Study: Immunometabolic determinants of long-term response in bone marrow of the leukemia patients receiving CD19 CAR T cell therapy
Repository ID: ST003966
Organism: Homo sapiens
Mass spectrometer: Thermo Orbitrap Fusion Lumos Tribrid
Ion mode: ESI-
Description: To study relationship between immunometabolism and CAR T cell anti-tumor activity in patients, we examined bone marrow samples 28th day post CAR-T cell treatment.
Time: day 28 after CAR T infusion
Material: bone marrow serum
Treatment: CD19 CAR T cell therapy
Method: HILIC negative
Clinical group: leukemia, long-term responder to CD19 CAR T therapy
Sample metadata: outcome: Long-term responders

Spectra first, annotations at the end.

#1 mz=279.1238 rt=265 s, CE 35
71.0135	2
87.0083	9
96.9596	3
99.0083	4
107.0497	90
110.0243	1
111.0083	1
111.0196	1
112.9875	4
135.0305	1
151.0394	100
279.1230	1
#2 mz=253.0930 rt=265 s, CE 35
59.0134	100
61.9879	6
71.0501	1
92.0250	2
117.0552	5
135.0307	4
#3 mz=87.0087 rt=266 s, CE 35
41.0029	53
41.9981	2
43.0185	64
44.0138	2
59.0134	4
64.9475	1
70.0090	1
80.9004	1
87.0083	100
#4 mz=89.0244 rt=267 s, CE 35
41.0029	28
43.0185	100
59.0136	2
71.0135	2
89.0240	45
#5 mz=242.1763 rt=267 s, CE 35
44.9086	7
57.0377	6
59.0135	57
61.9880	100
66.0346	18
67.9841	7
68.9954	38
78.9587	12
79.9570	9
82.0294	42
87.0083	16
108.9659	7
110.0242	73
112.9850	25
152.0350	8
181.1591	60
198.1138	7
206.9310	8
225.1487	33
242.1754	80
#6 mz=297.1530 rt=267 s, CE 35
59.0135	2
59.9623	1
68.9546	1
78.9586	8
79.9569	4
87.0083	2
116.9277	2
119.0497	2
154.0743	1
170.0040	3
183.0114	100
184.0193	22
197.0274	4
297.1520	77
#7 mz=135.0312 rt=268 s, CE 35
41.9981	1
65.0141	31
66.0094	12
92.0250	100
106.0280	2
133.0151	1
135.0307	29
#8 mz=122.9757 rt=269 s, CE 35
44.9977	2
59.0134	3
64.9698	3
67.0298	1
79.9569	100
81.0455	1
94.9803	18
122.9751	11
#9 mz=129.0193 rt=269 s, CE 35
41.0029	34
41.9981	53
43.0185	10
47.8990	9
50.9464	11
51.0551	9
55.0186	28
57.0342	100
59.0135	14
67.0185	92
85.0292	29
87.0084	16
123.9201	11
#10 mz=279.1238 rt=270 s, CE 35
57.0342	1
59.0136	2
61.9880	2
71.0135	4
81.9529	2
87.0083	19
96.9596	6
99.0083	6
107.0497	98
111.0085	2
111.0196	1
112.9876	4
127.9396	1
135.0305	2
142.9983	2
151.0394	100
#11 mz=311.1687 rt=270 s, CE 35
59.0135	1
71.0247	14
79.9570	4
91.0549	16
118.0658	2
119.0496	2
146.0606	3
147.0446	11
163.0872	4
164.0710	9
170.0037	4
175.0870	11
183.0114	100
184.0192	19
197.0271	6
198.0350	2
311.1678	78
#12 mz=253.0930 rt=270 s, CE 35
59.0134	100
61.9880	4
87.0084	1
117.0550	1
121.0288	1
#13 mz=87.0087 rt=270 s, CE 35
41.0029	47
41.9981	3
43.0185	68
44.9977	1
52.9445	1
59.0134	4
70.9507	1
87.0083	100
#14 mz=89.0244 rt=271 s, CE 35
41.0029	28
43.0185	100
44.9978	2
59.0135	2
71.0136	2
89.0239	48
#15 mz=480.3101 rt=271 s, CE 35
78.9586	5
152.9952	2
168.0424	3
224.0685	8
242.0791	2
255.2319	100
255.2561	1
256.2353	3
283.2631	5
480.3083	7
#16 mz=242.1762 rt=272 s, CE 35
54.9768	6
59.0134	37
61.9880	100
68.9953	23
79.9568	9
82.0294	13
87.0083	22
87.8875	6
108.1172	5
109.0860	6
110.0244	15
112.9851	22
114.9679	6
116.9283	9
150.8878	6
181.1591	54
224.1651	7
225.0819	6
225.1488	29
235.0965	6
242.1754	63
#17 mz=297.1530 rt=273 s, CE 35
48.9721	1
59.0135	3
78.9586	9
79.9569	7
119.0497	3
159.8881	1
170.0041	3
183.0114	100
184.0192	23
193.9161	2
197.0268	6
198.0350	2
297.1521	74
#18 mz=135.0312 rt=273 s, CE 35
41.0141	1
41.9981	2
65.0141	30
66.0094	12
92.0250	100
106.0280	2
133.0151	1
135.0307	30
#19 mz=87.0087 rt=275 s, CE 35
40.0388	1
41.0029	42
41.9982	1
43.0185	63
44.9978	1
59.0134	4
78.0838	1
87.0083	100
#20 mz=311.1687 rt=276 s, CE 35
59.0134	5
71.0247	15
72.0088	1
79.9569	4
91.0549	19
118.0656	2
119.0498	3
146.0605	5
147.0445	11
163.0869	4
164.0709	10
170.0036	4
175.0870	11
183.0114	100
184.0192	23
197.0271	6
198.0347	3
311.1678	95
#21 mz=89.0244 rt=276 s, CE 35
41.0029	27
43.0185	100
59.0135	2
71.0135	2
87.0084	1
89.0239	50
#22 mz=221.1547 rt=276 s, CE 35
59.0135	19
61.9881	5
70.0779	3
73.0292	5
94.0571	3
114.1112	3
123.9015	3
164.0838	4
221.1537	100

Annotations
1 (279.1238): Ion C15H19O5-, likely [M-H]- of C15H20O5; structure open. Likely class: Benzene and substituted derivatives.
Peaks:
- 279.1230: precursor
- 151.0394: C8H7O3-
- 107.0497: C7H7O-
- 87.0083: C3H3O3-
Possible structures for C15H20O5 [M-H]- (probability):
- 3-(4-carboxy-4-methylpentoxy)-4-methylbenzoic acid, Cc1ccc(C(=O)O)cc1OCCCC(C)(C)C(=O)O: 0.28
- none of these: 0.72
2 (253.0930): Composition C9H17O8-; not identified further.
Peaks:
- 117.0552: C5H9O3-
- 59.0134: C2H3O2-
3 (87.0087): Composition C3H3O3-; not identified further. May be an in-source fragment.
Peaks:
- 87.0083: precursor
- 59.0134: C2H3O2-
- 43.0185: C2H3O-
- 41.0029: C2HO-
4 (89.0244): Composition C3H5O3-; not identified further.
Peaks:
- 89.0240: precursor
- 43.0185: C2H3O-
- 41.0029: C2HO-
5 (242.1763): Composition C13H24NO3-; not identified further.
Peaks:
- 242.1754: precursor
- 225.1487: C13H21O3-
- 181.1591: C12H21O-
- 110.0242: C5H4NO2-
- 87.0083: C3H3O3-
- 82.0294: C4H4NO-
- 66.0346: C4H4N-
- 59.0135: C2H3O2-
6 (297.1530): Ion C16H25O3S-, likely [M-H]- of C16H26O3S; structure open. Likely class: Benzene and substituted derivatives.
Peaks:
- 297.1520: precursor
- 184.0193: C8H8O3S-•
- 183.0114: C8H7O3S-
Possible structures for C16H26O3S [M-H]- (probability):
- 4-decan-3-ylbenzenesulfonic acid, CCCCCCCC(CC)c1ccc(S(=O)(=O)O)cc1: 0.12
- 4-decan-2-ylbenzenesulfonic acid, CCCCCCCCC(C)c1ccc(S(=O)(=O)O)cc1: 0.07
- 4-decylbenzenesulfonic acid, CCCCCCCCCCc1ccc(S(=O)(=O)O)cc1: 0.05
- 4-decan-5-ylbenzenesulfonic acid, CCCCCC(CCCC)c1ccc(S(=O)(=O)O)cc1: 0.04
- C10-LAS, CCCCCCC(CCC)c1ccc(S(=O)(=O)O)cc1: 0.04
- none of these: 0.68
7 (135.0312): Composition C5H3N4O-; not identified further. Likely class: Imidazopyrimidines.
Peaks:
- 135.0307: precursor
- 92.0250: C4H2N3-
- 65.0141: C3HN2-
8 (122.9757): Ion C2H3O4S-, likely [M-H]- of C2H4O4S; structure open. Likely class: Organic sulfonic acids and derivatives.
Peaks:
- 122.9751: precursor
- 94.9803: CH3O3S-
Possible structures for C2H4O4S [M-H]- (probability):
- Sulfoacetaldehyde, O=CCS(=O)(=O)O: 0.48
- oxirane-2-sulfonic acid, O=S(=O)(O)C1CO1: 0.04
- none of these: 0.48
9 (129.0193): Ion C5H5O4-, likely [M-H]- of C5H6O4; structure open.
Peaks:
- 87.0084: C3H3O3-
- 85.0292: C4H5O2-
- 67.0185: C4H3O-
- 59.0135: C2H3O2-
- 57.0342: C3H5O-
- 55.0186: C3H3O-
- 43.0185: C2H3O-
- 41.0029: C2HO-
Possible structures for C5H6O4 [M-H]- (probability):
- 2-hydroxy-4-oxopent-2-enoic acid, CC(=O)C=C(O)C(=O)O: 0.11
- 3-hydroxy-2,3-dihydrofuran-5-carboxylic acid, O=C(O)C1=CC(O)CO1: 0.10
- 1-hydroxy-3-oxocyclobutane-1-carboxylic acid, O=C1CC(O)(C(=O)O)C1: 0.06
- none of these: 0.73
10 (279.1238): Ion C15H19O5-, likely [M-H]- of C15H20O5; structure open. Likely class: Benzene and substituted derivatives.
Peaks:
- 151.0394: C8H7O3-
- 112.9876: C4HO4-
- 107.0497: C7H7O-
- 99.0083: C4H3O3-
- 87.0083: C3H3O3-
- 71.0135: C3H3O2-
Possible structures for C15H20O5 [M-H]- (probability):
- 3-(4-carboxy-4-methylpentoxy)-4-methylbenzoic acid, Cc1ccc(C(=O)O)cc1OCCCC(C)(C)C(=O)O: 0.28
- none of these: 0.72
11 (311.1687): Ion C17H27O3S-, likely [M-H]- of C17H28O3S; structure open. Likely class: Benzene and substituted derivatives.
Peaks:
- 311.1678: precursor
- 197.0271: C9H9O3S-
- 184.0192: C8H8O3S-•
- 183.0114: C8H7O3S-
- 147.0446: C9H7O2-
- 91.0549: C7H7-
Possible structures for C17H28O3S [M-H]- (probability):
- 4-undecan-6-ylbenzenesulfonic acid, CCCCCC(CCCCC)c1ccc(S(=O)(=O)O)cc1: 0.04
- 4-undecan-2-ylbenzenesulfonic acid, CCCCCCCCCC(C)c1ccc(S(=O)(=O)O)cc1: 0.04
- 4-undecan-3-ylbenzenesulfonic acid, CCCCCCCCC(CC)c1ccc(S(=O)(=O)O)cc1: 0.03
- C11-LAS, CCCCCCC(CCCC)c1ccc(S(=O)(=O)O)cc1: 0.03
- none of these: 0.86
12 (253.0930): Tentative composition C9H17O8-.
Peaks:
- 59.0134: C2H3O2-
13 (87.0087): Composition C3H3O3-; not identified further.
Peaks:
- 87.0083: precursor
- 59.0134: C2H3O2-
- 43.0185: C2H3O-
- 41.0029: C2HO-
14 (89.0244): Composition C3H5O3-; not identified further.
Peaks:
- 89.0239: precursor
- 43.0185: C2H3O-
- 41.0029: C2HO-
15 (480.3101): Composition C23H47NO7P-; not identified further. Likely class: Glycerophospholipids.
Peaks:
- 480.3083: precursor
- 283.2631: C18H35O2-
- 255.2319: C16H31O2-
- 224.0685: C7H15NO5P-
- 78.9586: O3P-
16 (242.1762): Composition C13H24NO3-; not identified further.
Peaks:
- 242.1754: precursor
- 225.1488: C13H21O3-
- 224.1651: C13H22NO2-
- 181.1591: C12H21O-
- 110.0244: C5H4NO2-
- 87.0083: C3H3O3-
- 82.0294: C4H4NO-
- 59.0134: C2H3O2-
17 (297.1530): Ion C16H25O3S-, likely [M-H]- of C16H26O3S; structure open. Likely class: Benzene and substituted derivatives.
Peaks:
- 297.1521: precursor
- 197.0268: C9H9O3S-
- 184.0192: C8H8O3S-•
- 183.0114: C8H7O3S-
Possible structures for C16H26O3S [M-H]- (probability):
- 4-decan-3-ylbenzenesulfonic acid, CCCCCCCC(CC)c1ccc(S(=O)(=O)O)cc1: 0.12
- 4-decan-2-ylbenzenesulfonic acid, CCCCCCCCC(C)c1ccc(S(=O)(=O)O)cc1: 0.07
- 4-decylbenzenesulfonic acid, CCCCCCCCCCc1ccc(S(=O)(=O)O)cc1: 0.05
- 4-decan-5-ylbenzenesulfonic acid, CCCCCC(CCCC)c1ccc(S(=O)(=O)O)cc1: 0.04
- C10-LAS, CCCCCCC(CCC)c1ccc(S(=O)(=O)O)cc1: 0.04
- none of these: 0.68
18 (135.0312): Composition C5H3N4O-; not identified further. Likely class: Imidazopyrimidines.
Peaks:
- 135.0307: precursor
- 92.0250: C4H2N3-
- 65.0141: C3HN2-
19 (87.0087): Composition C3H3O3-; not identified further.
Peaks:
- 87.0083: precursor
- 59.0134: C2H3O2-
- 43.0185: C2H3O-
- 41.0029: C2HO-
20 (311.1687): Ion C17H27O3S-, likely [M-H]- of C17H28O3S; structure open. Likely class: Benzene and substituted derivatives.
Peaks:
- 311.1678: precursor
- 197.0271: C9H9O3S-
- 184.0192: C8H8O3S-•
- 183.0114: C8H7O3S-
- 147.0445: C9H7O2-
- 91.0549: C7H7-
- 59.0134: C2H3O2-
Possible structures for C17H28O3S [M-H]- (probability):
- 4-undecan-6-ylbenzenesulfonic acid, CCCCCC(CCCCC)c1ccc(S(=O)(=O)O)cc1: 0.04
- 4-undecan-2-ylbenzenesulfonic acid, CCCCCCCCCC(C)c1ccc(S(=O)(=O)O)cc1: 0.04
- 4-undecan-3-ylbenzenesulfonic acid, CCCCCCCCC(CC)c1ccc(S(=O)(=O)O)cc1: 0.03
- C11-LAS, CCCCCCC(CCCC)c1ccc(S(=O)(=O)O)cc1: 0.03
- none of these: 0.86
21 (89.0244): Composition C3H5O3-; not identified further. May be an in-source fragment.
Peaks:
- 89.0239: precursor
- 43.0185: C2H3O-
- 41.0029: C2HO-
22 (221.1547): Composition C14H21O2-; not identified further. Likely class: Benzene and substituted derivatives.
Peaks:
- 221.1537: precursor
- 164.0838: C10H12O2-•
- 73.0292: C3H5O2-
- 59.0135: C2H3O2-
